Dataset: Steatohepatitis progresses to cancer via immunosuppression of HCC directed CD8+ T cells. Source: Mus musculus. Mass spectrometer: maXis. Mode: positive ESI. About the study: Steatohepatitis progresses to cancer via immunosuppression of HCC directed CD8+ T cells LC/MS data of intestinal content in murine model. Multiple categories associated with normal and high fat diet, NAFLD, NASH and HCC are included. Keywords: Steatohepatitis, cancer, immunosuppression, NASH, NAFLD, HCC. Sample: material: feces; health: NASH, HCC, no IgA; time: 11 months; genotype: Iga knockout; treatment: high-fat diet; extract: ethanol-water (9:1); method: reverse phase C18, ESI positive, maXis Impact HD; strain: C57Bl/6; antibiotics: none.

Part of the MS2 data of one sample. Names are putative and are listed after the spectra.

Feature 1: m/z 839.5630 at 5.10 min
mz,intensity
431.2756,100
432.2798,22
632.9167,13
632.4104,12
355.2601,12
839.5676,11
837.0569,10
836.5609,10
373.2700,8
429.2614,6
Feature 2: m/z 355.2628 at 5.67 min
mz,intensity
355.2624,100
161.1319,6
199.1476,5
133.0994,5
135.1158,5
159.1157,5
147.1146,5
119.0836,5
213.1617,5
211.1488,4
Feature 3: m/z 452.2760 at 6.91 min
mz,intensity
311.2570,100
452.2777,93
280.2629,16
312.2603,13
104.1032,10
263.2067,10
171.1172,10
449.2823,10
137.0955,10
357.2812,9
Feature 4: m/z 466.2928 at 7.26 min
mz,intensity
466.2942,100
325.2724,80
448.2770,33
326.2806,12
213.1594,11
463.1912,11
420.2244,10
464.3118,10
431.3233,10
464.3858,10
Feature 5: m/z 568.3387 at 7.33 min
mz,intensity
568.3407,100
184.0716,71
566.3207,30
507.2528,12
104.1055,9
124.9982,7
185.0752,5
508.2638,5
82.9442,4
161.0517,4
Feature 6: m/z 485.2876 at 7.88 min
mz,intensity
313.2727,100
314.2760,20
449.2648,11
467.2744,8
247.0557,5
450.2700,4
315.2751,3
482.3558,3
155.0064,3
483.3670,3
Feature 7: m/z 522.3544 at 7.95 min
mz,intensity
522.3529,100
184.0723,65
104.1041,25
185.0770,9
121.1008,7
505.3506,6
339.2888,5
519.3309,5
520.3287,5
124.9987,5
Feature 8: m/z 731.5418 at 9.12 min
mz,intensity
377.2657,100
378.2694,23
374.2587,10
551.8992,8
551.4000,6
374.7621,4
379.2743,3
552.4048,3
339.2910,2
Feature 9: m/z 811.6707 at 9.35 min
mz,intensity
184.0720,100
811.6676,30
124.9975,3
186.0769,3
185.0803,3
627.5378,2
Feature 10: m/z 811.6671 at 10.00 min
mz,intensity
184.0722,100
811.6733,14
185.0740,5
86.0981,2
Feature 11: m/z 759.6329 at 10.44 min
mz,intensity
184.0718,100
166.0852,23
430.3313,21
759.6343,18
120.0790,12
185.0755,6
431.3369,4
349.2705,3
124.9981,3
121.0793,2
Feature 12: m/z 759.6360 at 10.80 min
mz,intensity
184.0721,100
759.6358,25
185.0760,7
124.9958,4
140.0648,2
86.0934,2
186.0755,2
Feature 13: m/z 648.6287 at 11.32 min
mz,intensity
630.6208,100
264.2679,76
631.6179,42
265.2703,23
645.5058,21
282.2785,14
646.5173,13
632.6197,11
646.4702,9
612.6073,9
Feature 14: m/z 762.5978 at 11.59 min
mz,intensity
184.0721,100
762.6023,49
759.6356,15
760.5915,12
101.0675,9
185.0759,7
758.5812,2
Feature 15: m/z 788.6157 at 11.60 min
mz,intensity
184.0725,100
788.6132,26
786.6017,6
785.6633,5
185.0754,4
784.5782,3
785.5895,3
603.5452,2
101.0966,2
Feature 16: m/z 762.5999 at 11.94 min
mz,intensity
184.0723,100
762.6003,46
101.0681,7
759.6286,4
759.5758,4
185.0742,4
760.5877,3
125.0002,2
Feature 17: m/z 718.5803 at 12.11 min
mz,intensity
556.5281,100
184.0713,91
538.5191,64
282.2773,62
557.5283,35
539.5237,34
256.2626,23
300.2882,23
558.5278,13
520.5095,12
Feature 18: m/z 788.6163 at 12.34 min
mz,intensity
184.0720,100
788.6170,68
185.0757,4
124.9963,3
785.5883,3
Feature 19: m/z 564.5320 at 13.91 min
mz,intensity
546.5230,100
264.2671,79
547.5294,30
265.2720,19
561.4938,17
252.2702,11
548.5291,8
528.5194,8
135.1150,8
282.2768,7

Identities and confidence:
1 (839.5630): Ion formula C48H80NaO10+; adduct and structure open. Likely class: Steroids and steroid derivatives.
Fragment ions: m/z 355.2601 C24H35O2+ | m/z 429.2614 C26H37O5+ | m/z 431.2756 C26H39O5+ | m/z 839.5676 C48H80NaO10+ (precursor)
2 (355.2628): Ion formula C24H35O2+; adduct and structure open. Possibly formed in the source.
Fragment ions: m/z 119.0836 C9H11+ | m/z 133.0994 C10H13+ | m/z 135.1158 C10H15+ | m/z 159.1157 C12H15+ (loss of C12H20O2) | m/z 161.1319 C12H17+ (loss of C12H18O2) | m/z 213.1617 C16H21+ (loss of C8H14O2) | m/z 355.2624 C24H35O2+ (precursor)
3 (452.2760): LPE 16:1, C21H42NO7P, [M+H]+; lysophosphatidylethanolamine by its class-specific fragments.
Fragment ions: m/z 137.0955 C9H13O+ | m/z 311.2570 C19H35O3+ (loss of C2H8NO4P) | m/z 452.2777 C21H43NO7P+ (precursor)
4 (466.2928): Level 3: LPE 17:1 | C22H44NO7P | [M+H]+.
Fragment ions: m/z 325.2724 C20H37O3+ (loss of C2H8NO4P) | m/z 448.2770 C22H43NO6P+ (loss of H2O) | m/z 466.2942 C22H45NO7P+ (precursor)
5 (568.3387): lysophosphatidylcholine; LPC 22:6; C30H50NO7P; [M+H]+.
Fragment ions: m/z 104.1055 C5H14NO+ | m/z 124.9982 C2H6O4P+ | m/z 184.0716 C5H15NO4P+ | m/z 568.3407 C30H51NO7P+ (precursor)
6 (485.2876): C22H45O9P, [M+H]+: LPG 16:0 or an isomer (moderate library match). Branching and the place of the chain on the backbone are not determined. Compound class: lysophosphatidylglycerol.
Fragment ions: m/z 247.0557 C6H16O8P+ | m/z 313.2727 C19H37O3+ (loss of C3H9O6P) | m/z 449.2648 C22H42O7P+ (loss of 2 H2O)
7 (522.3544): Ion formula C26H53NO7P+; adduct and structure open. Likely class: Glycerophospholipids.
Fragment ions: m/z 121.1008 C9H13+ | m/z 124.9987 C2H6O4P+ | m/z 184.0723 C5H15NO4P+ | m/z 522.3529 C26H53NO7P+ (precursor)
8 (731.5418): Ion formula C42H76NaO8+; adduct and structure open.
Fragment ions: m/z 374.2587 C27H34O+• | m/z 377.2657 C23H37O4+
9 (811.6707): Level 3: SM 42:3;O2 | C47H91N2O6P | [M+H]+.
Fragment ions: m/z 184.0720 C5H15NO4P+ | m/z 811.6676 C47H92N2O6P+ (precursor)
10 (811.6671): [M+H]+ of SM 42:3;O2, C47H91N2O6P (rule-based lipid annotation). Only the total of carbons and double bonds is known.
Fragment ions: m/z 184.0722 C5H15NO4P+
11 (759.6329): [M+H]+ of SM 38:1;O2, C43H87N2O6P (rule-based lipid annotation).
Fragment ions: m/z 120.0790 C8H10N+ | m/z 166.0852 C9H12NO2+ | m/z 184.0718 C5H15NO4P+ | m/z 759.6343 C43H88N2O6P+ (precursor)
12 (759.6360): Fragments are those of a sphingomyelin. Mass fits SM 38:1;O2, C43H87N2O6P, as [M+H]+.
Fragment ions: m/z 184.0721 C5H15NO4P+ | m/z 759.6358 C43H88N2O6P+ (precursor)
13 (648.6287): Head-group and chain ions give ceramide: Cer 18:1;O2/24:1, C42H81NO3, [M+H]+.
14 (762.5978): Fragments are those of a phosphatidylcholine. Mass fits PC 34:0, C42H84NO8P, as [M+H]+.
Fragment ions: m/z 184.0721 C5H15NO4P+ | m/z 762.6023 C42H85NO8P+ (precursor)
15 (788.6157): Fragments are those of a phosphatidylcholine. Mass fits PC 36:1, C44H86NO8P, as [M+H]+. Only the total of carbons and double bonds is known.
Fragment ions: m/z 184.0725 C5H15NO4P+ | m/z 788.6132 C44H87NO8P+ (precursor)
16 (762.5999): Lipid: PC 34:0 (C42H84NO8P, [M+H]+). Only the total of carbons and double bonds is known.
Fragment ions: m/z 184.0723 C5H15NO4P+ | m/z 762.6003 C42H85NO8P+ (precursor)
17 (718.5803): Unknown.
18 (788.6163): Level 3: PC 36:1 | C44H86NO8P | [M+H]+. Sum composition; the individual chains are not resolved.
Fragment ions: m/z 184.0720 C5H15NO4P+ | m/z 788.6170 C44H87NO8P+ (precursor)
19 (564.5320): Level 3: Cer 18:1;O2/18:1 | C36H69NO3 | [M+H]+.
Fragment ions: m/z 135.1150 C10H15+ | m/z 264.2671 C18H34N+ | m/z 282.2768 C18H36NO+
